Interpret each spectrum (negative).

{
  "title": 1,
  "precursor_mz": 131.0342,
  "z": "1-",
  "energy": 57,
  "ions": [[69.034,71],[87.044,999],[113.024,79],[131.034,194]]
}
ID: The ion is C5H7O4-. Retention 0.8 min.
Annotated peaks: 131.034 C5H7O4- (precursor); 113.024 C5H5O3- loss of H2O; 87.044 C4H7O2- loss of CO2; 69.034 C4H5O- loss of CH2O3

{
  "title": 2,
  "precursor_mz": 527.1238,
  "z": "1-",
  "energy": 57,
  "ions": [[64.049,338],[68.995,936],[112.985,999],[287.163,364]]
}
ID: The ion is C19H22F6N2NaO7-. This ion alone may not settle the call. Retention 0.4 min.

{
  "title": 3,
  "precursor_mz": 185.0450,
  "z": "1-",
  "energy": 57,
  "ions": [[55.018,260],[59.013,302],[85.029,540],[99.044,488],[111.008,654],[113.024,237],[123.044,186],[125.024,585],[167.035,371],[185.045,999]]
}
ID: Precursor ion composition C8H9O5-; no structure assigned. Retention 2.0 min.
Annotated peaks: 185.045 C8H9O5- (precursor); 167.035 C8H7O4- loss of H2O; 125.024 C6H5O3- loss of C2H4O2; 123.044 C7H7O2- loss of CH2O3; 113.024 C5H5O3- loss of C3H4O2; 111.008 C5H3O3- loss of C3H6O2; 99.044 C5H7O2- loss of C3H2O3; 85.029 C4H5O2-; 59.013 C2H3O2-; 55.018 C3H3O-

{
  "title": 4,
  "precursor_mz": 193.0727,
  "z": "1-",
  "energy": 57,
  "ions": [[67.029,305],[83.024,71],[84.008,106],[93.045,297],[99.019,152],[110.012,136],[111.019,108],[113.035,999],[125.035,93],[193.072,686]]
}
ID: The ion is C8H9N4O2-. Retention 2.4 min.
Annotated peaks: 193.072 C8H9N4O2- (precursor); 125.035 C5H5N2O2- loss of C3H4N2; 113.035 C4H5N2O2- loss of C4H4N2; 111.019 C4H3N2O2- loss of C4H6N2; 99.019 C3H3N2O2- loss of C5H6N2; 93.045 C5H5N2-; 84.008 C3H2NO2-; 83.024 C3H3N2O-; 67.029 C3H3N2-

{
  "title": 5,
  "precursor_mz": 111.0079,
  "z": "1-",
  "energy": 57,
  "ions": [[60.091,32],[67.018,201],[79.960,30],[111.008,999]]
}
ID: Likely formula C5H4O3 ([M-H]-, ion C5H3O3-). Retention 2.7 min.
Possible structures for C5H4O3 [M-H]- (probability): 3-Furoic acid, O=C(O)c1ccoc1 (0.36); 2-Furoic acid, O=C(O)c1ccco1 (0.06); something else (0.58)
Annotated peaks: 111.008 C5H3O3- (precursor); 67.018 C4H3O- loss of CO2

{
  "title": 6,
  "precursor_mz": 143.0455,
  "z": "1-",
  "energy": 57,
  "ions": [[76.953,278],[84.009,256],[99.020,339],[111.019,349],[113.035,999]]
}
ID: The ion is C5H7N2O3-. Retention 1.8 min.
Annotated peaks: 113.035 C4H5N2O2- loss of CH2O; 111.019 C4H3N2O2- loss of CH4O; 99.020 C3H3N2O2- loss of C2H4O; 84.009 C3H2NO2- loss of C2H5NO

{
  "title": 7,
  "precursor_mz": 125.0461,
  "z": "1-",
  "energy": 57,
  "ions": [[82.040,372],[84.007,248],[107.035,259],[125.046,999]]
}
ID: Likely formula C4H6N4O ([M-H]-, ion C4H5N4O-). Retention 1.4 min.
Possible structures for C4H6N4O [M-H]- (probability): 5-Aminoimidazole-4-carboxamide, NC(=O)c1nc[nH]c1N (0.48); 1H-imidazol-5-ylurea, NC(=O)Nc1cnc[nH]1 (0.04); something else (0.48)
Annotated peaks: 125.046 C4H5N4O- (precursor); 107.035 C4H3N4- loss of H2O; 82.040 C3H4N3- loss of HNCO

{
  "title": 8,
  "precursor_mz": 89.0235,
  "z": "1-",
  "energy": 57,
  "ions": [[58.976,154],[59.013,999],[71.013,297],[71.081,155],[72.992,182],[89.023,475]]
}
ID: The ion is C3H5O3-. May be an in-source fragment. Retention 2.6 min.
Annotated peaks: 89.023 C3H5O3- (precursor); 72.992 C2HO3- loss of CH4; 71.013 C3H3O2- loss of H2O; 59.013 C2H3O2- loss of CH2O

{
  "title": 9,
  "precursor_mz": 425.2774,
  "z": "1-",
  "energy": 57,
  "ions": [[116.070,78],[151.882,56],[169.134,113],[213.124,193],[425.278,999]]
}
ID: Likely formula C21H38N4O5 ([M-H]-, ion C21H37N4O5-). Class: Polypeptides. Retention 2.1 min.
Possible structures for C21H38N4O5 [M-H]- (probability): CC(C)CC(NC(=O)C(N)C(C)C)C(=O)N1CCCC1C(=O)NC(C(=O)O)C(C)C (0.06); CC(C)CC(N)C(=O)NC(C(=O)N1CCCC1C(=O)NC(C(=O)O)C(C)C)C(C)C (in silico) (0.04); CCC(C)C(NC(=O)C(N)C(C)C)C(=O)N1CCCC1C(=O)NC(C(=O)O)C(C)C (in silico) (0.03); CCC(C)C(N)C(=O)NC(C(=O)N1CCCC1C(=O)NC(C(=O)O)C(C)C)C(C)C (in silico) (0.03); something else (0.84)
Annotated peaks: 425.278 C21H37N4O5- (precursor); 213.124 C10H17N2O3-; 169.134 C9H17N2O-; 116.070 C5H10NO2-

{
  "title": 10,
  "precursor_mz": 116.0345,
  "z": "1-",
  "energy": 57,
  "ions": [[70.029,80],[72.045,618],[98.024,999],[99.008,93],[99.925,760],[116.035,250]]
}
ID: The ion is C4H6NO3-. Retention 1.0 min.
Annotated peaks: 116.035 C4H6NO3- (precursor); 99.008 C4H3O3- loss of NH3; 98.024 C4H4NO2- loss of H2O; 72.045 C3H6NO- loss of CO2; 70.029 C3H4NO- loss of CH2O2

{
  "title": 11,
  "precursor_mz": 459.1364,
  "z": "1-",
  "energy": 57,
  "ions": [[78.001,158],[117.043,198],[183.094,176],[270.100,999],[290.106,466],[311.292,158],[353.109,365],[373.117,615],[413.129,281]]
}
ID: The ion is C18H21F6N2O5-. Retention 0.4 min.
Annotated peaks: 413.129 C17H19F6N2O3- loss of CH2O2

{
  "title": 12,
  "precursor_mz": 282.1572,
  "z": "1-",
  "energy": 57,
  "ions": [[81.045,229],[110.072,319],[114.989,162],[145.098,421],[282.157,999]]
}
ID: Likely formula C12H21N5O3 ([M-H]-, ion C12H20N5O3-). Retention 3.1 min.
Possible structures for C12H21N5O3 [M-H]- (probability): Histidinyl-Lysine, NCCCCC(NC(=O)C(N)Cc1c[nH]cn1)C(=O)O (0.21); lysylhistidine, NCCCCC(N)C(=O)NC(Cc1cnc[nH]1)C(=O)O (0.13); NC(CCCCNC(=O)C(N)Cc1cnc[nH]1)C(=O)O (in silico) (0.07); something else (0.59)
Annotated peaks: 282.157 C12H20N5O3- (precursor); 145.098 C6H13N2O2-; 110.072 C5H8N3-; 81.045 C4H5N2-

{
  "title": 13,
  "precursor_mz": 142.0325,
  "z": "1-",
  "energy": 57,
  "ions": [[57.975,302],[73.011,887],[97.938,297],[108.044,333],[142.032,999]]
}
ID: The ion is C6H8NOS-. Retention 0.6 min.
Annotated peaks: 142.032 C6H8NOS- (precursor); 108.044 C6H6NO- loss of H2S; 73.011 C3H5S- loss of C3H3NO; 57.975 CNS- loss of C5H8O

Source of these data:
MS platform: Thermo Q Exactive HF hybrid Orbitrap
Sample metadata: dose: 20 µM; treatment: Flecainidehydrochloride; run type: medium control; medium: Brain Heart Infusion; material: bacterial growth medium
Project: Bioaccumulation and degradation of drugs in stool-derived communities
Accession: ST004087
